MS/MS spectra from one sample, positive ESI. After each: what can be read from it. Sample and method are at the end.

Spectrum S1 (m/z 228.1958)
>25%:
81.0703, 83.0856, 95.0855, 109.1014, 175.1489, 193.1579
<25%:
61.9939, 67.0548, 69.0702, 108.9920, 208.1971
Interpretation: Ion formula C13H26NO2+; adduct and structure open. (p = 1.00). tR 2.3 min.
Assigned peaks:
- 193.1579 C13H21O+ loss of H2O + NH3
- 175.1489 C13H19+ loss of 2 H2O + NH3
- 109.1014 C8H13+
- 95.0855 C7H11+
- 83.0856 C6H11+
- 81.0703 C6H9+
- 69.0702 C5H9+
- 67.0548 C5H7+

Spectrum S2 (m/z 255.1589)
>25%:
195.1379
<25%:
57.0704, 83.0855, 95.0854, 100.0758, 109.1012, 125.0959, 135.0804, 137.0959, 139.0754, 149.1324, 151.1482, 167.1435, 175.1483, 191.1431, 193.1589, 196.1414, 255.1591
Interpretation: Ion formula C14H23O4+; adduct and structure open. (p = 0.99). tR 2.3 min.
Assigned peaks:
- 255.1591 precursor
- 195.1379 C12H19O2+ loss of C2H4O2
- 193.1589 C13H21O+ loss of CH2O3
- 191.1431 C13H19O+ loss of CH2O2 + H2O
- 167.1435 C11H19O+ loss of C3H4O3
- 151.1482 C11H19+
- 149.1324 C11H17+
- 139.0754 C8H11O2+
- 137.0959 C9H13O+
- 125.0959 C8H13O+
- 109.1012 C8H13+
- 95.0854 C7H11+
- 57.0704 C4H9+

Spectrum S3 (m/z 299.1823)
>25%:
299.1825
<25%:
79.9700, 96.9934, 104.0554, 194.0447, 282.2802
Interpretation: No confident match or formula. tR 2.5 min.

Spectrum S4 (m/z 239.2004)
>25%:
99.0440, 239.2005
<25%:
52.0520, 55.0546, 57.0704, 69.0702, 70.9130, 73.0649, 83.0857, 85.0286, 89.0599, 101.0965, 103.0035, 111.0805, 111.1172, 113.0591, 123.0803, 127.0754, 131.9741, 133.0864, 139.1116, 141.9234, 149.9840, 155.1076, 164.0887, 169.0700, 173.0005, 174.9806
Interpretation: Ion formula C15H27O2+; adduct and structure open. (p = 1.00). tR 2.6 min.
Assigned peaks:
- 239.2005 precursor
- 139.1116 C9H15O+
- 127.0754 C7H11O2+
- 123.0803 C8H11O+
- 113.0591 C6H9O2+
- 111.1172 C8H15+
- 111.0805 C7H11O+
- 101.0965 C6H13O+
- 99.0440 C5H7O2+
- 85.0286 C4H5O2+
- 83.0857 C6H11+
- 73.0649 C4H9O+
- 69.0702 C5H9+
- 57.0704 C4H9+
- 55.0546 C4H7+

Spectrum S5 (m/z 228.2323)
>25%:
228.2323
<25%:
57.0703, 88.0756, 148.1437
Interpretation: Ion C14H30NO+, likely [M+H]+ of C14H29NO; structure open. (p = 0.94). tR 2.6 min.
Assigned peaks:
- 228.2323 precursor
- 88.0756 C4H10NO+
- 57.0703 C4H9+
Ranked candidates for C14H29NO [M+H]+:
- Tetradecanamide, CCCCCCCCCCCCCC(N)=O 0.41
- 4-decylmorpholine, CCCCCCCCCCN1CCOCC1 0.08
- CC(=O)NCCCCCCCCCC(C)C (in silico) 0.05
- not listed 0.46

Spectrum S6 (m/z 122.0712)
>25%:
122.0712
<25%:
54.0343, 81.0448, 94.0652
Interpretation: Ion formula C6H8N3+; adduct and structure open. (p = 1.00). tR 5.7 min.
Assigned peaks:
- 122.0712 precursor
- 81.0448 C4H5N2+ loss of C2H3N
- 54.0343 C3H4N+ loss of C3H4N2

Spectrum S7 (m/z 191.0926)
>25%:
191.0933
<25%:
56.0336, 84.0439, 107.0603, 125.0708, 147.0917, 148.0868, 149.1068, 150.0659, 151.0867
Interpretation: Ion formula C9H11N4O+; adduct and structure open. (p = 1.00). tR 5.7 min.
Assigned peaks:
- 191.0933 precursor
- 151.0867 C8H11N2O+ loss of CN2
- 150.0659 C7H8N3O+ loss of C2H3N
- 148.0868 C8H10N3+ loss of HNCO
- 125.0708 C6H9N2O+ loss of C3H2N2
- 107.0603 C6H7N2+ loss of C3H4N2O
- 84.0439 C4H6NO+

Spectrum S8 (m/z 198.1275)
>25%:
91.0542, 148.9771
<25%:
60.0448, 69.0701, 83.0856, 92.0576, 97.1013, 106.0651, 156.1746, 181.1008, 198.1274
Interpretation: Ion formula C14H16N+; adduct and structure open. Likely class: Benzene and substituted derivatives. (p = 1.00). tR 5.8 min.
Assigned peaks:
- 198.1274 precursor
- 181.1008 C14H13+ loss of NH3
- 91.0542 C7H7+
- 83.0856 C6H11+
- 69.0701 C5H9+

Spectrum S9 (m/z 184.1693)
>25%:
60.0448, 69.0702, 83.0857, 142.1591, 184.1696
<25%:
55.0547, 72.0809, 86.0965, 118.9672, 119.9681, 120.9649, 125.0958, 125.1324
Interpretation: Ion formula C11H22NO+; adduct and structure open. (p = 0.99). tR 5.8 min.
Assigned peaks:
- 184.1696 precursor
- 142.1591 C9H20N+ loss of C2H2O
- 125.1324 C9H17+ loss of C2H5NO
- 125.0958 C8H13O+ loss of C3H9N
- 86.0965 C5H12N+ loss of C6H10O
- 83.0857 C6H11+
- 69.0702 C5H9+
- 60.0448 C2H6NO+
- 55.0547 C4H7+

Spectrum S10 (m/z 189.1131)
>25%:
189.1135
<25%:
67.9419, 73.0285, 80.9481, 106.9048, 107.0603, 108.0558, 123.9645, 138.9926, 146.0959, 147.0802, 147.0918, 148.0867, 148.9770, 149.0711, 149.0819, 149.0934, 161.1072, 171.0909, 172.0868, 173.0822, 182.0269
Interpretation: Ion formula C10H13N4+; adduct and structure open. (p = 1.00). tR 5.8 min.
Assigned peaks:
- 189.1135 precursor
- 173.0822 C9H9N4+ loss of CH4
- 172.0868 C10H10N3+ loss of NH3
- 149.0819 C7H9N4+ loss of C3H4
- 148.0867 C8H10N3+ loss of C2H3N
- 147.0918 C9H11N2+ loss of CH2N2
- 108.0558 C5H6N3+ loss of C5H7N
- 107.0603 C6H7N2+ loss of C4H6N2

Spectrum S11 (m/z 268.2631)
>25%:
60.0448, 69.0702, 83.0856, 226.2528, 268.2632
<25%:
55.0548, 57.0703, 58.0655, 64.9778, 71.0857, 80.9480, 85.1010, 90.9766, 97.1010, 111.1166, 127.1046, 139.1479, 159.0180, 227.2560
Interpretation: Best ion formula, uncertain: C17H34NO+. (p = 0.88). tR 5.9 min.
Assigned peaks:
- 268.2632 precursor
- 226.2528 C15H32N+ loss of C2H2O
- 139.1479 C10H19+
- 111.1166 C8H15+
- 97.1010 C7H13+
- 85.1010 C6H13+
- 83.0856 C6H11+
- 71.0857 C5H11+
- 69.0702 C5H9+
- 60.0448 C2H6NO+
- 57.0703 C4H9+
- 55.0548 C4H7+

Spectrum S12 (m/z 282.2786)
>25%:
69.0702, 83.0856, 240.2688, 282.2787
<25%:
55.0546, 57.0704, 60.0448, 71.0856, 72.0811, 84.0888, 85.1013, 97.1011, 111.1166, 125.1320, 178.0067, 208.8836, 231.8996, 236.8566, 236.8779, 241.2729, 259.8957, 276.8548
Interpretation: Ion formula C18H36NO+; adduct and structure open. (p = 1.00). tR 5.9 min.
Assigned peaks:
- 282.2787 precursor
- 240.2688 C16H34N+ loss of C2H2O
- 125.1320 C9H17+
- 111.1166 C8H15+
- 97.1011 C7H13+
- 85.1013 C6H13+
- 83.0856 C6H11+
- 71.0856 C5H11+
- 69.0702 C5H9+
- 60.0448 C2H6NO+
- 57.0704 C4H9+
- 55.0546 C4H7+
Ranked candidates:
- N-[(E)-hexadec-2-enyl]acetamide, CCCCCCCCCCCCCC=CCNC(C)=O as [M+H]+ 0.32
- N-[(2S,3R)-3-hydroxyhexadecan-2-yl]acetamide, CCCCCCCCCCCCCC(O)C(C)NC(C)=O as [M+H-H2O]+ 0.08
- not listed 0.60

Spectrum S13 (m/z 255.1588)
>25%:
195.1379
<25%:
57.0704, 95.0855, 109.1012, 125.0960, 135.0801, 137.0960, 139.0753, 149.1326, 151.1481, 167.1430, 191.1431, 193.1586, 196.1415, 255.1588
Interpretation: Ion formula C14H23O4+; adduct and structure open. (p = 0.99). tR 10.3 min.
Assigned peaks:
- 255.1588 precursor
- 195.1379 C12H19O2+ loss of C2H4O2
- 193.1586 C13H21O+ loss of CH2O3
- 191.1431 C13H19O+ loss of CH2O2 + H2O
- 167.1430 C11H19O+ loss of C3H4O3
- 151.1481 C11H19+
- 149.1326 C11H17+
- 139.0753 C8H11O2+
- 137.0960 C9H13O+
- 125.0960 C8H13O+
- 109.1012 C8H13+
- 95.0855 C7H11+
- 57.0704 C4H9+

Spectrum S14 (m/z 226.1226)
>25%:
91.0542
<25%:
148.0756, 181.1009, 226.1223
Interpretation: Ion formula C15H16NO+; adduct and structure open. (p = 1.00). tR 10.4 min.
Assigned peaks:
- 226.1223 precursor
- 181.1009 C14H13+ loss of CH3NO
- 148.0756 C9H10NO+ loss of C6H6
- 91.0542 C7H7+

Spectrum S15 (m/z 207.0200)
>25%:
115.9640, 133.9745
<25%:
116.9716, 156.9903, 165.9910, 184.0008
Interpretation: No annotation. tR 13.2 min.

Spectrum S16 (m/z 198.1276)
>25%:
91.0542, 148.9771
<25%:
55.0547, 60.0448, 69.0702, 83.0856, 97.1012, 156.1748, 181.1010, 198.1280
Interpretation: Ion formula C14H16N+; adduct and structure open. (p = 1.00). tR 13.8 min.
Assigned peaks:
- 198.1280 precursor
- 181.1010 C14H13+ loss of NH3
- 91.0542 C7H7+
- 83.0856 C6H11+
- 69.0702 C5H9+

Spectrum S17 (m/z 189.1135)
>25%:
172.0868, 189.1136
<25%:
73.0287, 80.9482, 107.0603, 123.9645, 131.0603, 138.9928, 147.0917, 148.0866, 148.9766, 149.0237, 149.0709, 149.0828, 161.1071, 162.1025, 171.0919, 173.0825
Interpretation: Ion formula C10H13N4+; adduct and structure open. (p = 1.00). tR 13.8 min.
Assigned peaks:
- 189.1136 precursor
- 173.0825 C9H9N4+ loss of CH4
- 172.0868 C10H10N3+ loss of NH3
- 162.1025 C9H12N3+ loss of HCN
- 149.0828 C7H9N4+ loss of C3H4
- 148.0866 C8H10N3+ loss of C2H3N
- 147.0917 C9H11N2+ loss of CH2N2
- 131.0603 C8H7N2+ loss of C2H6N2
- 107.0603 C6H7N2+ loss of C4H6N2

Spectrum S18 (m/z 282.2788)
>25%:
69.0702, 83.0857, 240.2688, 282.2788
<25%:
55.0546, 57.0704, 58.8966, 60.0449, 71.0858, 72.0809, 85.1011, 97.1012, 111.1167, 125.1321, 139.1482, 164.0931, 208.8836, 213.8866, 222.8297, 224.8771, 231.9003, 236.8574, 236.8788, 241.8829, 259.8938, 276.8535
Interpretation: Ion formula C18H36NO+; adduct and structure open. (p = 1.00). tR 13.9 min.
Assigned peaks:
- 282.2788 precursor
- 240.2688 C16H34N+ loss of C2H2O
- 125.1321 C9H17+
- 111.1167 C8H15+
- 97.1012 C7H13+
- 85.1011 C6H13+
- 83.0857 C6H11+
- 71.0858 C5H11+
- 69.0702 C5H9+
- 60.0449 C2H6NO+
- 57.0704 C4H9+
- 55.0546 C4H7+
Ranked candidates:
- CCCCCCC=CCCCCCCCCNC(C)=O as [M+H]+ (in silico) 0.09
- N-[(2S,3R)-3-hydroxyhexadecan-2-yl]acetamide, CCCCCCCCCCCCCC(O)C(C)NC(C)=O as [M+H-H2O]+ 0.03
- not listed 0.88

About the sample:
Instrument: Q Exactive
Method: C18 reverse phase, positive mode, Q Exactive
Run type: blank
Project: ONR Primary - Rat - plasma
MassIVE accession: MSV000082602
